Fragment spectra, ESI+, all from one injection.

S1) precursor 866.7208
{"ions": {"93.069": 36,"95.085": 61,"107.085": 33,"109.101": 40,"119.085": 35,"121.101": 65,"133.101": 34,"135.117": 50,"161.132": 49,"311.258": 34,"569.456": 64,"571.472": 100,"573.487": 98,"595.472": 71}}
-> Lipid: TG 52:7 (C55H92O6, [M+NH4]+). Elutes at 26.0 min.

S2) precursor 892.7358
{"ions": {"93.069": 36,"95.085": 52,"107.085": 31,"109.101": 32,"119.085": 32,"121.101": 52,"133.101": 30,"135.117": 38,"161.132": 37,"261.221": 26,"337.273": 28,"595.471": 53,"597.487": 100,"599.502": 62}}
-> triacylglycerol; TG 54:8; C57H94O6; [M+NH4]+. Sum composition; the individual chains are not resolved. Elutes at 26.1 min.

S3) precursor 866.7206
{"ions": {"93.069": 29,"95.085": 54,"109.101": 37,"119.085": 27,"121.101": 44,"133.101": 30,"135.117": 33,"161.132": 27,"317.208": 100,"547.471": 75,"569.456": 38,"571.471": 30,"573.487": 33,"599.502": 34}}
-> [M+NH4]+ of TG 52:7, C55H92O6 (rule-based lipid annotation). Elutes at 26.1 min.

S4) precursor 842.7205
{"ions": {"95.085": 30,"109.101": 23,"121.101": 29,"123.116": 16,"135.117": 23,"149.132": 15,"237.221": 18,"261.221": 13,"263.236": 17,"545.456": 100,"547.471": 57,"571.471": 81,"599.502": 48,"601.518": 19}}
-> triacylglycerol; TG 50:5; C53H92O6; [M+NH4]+. Elutes at 26.1 min.

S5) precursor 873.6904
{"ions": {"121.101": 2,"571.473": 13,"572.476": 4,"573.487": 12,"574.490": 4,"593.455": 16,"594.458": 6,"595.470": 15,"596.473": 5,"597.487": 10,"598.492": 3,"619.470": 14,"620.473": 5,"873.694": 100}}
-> C55H94NaO6+; most likely C55H94O6 as [M+Na]+. No structure assigned. Likely class: Glycerolipids. Elutes at 26.3 min.

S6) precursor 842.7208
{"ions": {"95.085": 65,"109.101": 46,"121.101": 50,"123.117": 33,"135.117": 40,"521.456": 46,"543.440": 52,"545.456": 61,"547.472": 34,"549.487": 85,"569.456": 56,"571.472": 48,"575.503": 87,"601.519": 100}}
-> Lipid: TG 50:5 (C53H92O6, [M+NH4]+). Elutes at 26.5 min.

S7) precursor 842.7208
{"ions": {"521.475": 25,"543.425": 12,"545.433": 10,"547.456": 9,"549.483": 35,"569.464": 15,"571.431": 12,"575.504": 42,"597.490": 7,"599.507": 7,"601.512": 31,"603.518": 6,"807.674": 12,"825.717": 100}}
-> Ion formula C53H96NO6+; adduct and structure open. Likely class: Glycerolipids. Elutes at 26.5 min.

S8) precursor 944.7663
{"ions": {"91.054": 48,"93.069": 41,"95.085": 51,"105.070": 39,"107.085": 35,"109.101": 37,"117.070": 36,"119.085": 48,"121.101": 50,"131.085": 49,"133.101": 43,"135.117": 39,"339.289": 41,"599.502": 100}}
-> triacylglycerol; TG 58:10; C61H98O6; [M+NH4]+. Sum composition; the individual chains are not resolved. Elutes at 26.6 min.

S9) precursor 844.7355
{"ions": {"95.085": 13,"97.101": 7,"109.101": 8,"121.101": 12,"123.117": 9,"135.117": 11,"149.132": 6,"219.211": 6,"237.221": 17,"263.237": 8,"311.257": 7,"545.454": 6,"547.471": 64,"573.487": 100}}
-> Lipid: TG 50:4 (C53H94O6, [M+NH4]+). Elutes at 26.6 min.

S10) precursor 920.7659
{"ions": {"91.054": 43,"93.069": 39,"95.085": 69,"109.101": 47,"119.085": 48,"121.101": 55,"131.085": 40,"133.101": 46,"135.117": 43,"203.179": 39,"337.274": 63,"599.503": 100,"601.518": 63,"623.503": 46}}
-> triacylglycerol; TG 56:8; C59H98O6; [M+NH4]+. Elutes at 26.7 min.

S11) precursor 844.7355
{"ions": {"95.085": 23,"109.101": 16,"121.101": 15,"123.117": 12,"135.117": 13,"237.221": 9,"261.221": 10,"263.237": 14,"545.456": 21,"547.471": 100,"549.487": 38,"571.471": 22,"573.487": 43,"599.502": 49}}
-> [M+NH4]+ of TG 50:4, C53H94O6 (rule-based lipid annotation). Elutes at 26.7 min.

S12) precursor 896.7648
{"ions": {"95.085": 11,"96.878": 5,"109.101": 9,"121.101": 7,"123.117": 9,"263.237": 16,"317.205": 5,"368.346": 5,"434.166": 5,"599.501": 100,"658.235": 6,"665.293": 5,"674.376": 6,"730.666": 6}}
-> triacylglycerol; TG 54:6; C57H98O6; [M+NH4]+. Elutes at 26.7 min.

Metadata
Species: Homo sapiens
MS platform: LTQ Velos ETD
Study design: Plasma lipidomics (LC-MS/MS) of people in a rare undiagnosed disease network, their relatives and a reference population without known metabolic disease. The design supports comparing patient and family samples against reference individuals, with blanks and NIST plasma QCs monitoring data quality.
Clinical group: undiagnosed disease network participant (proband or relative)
Method: LC-MS/MS lipidomics positive mode
Material: blood plasma
Project: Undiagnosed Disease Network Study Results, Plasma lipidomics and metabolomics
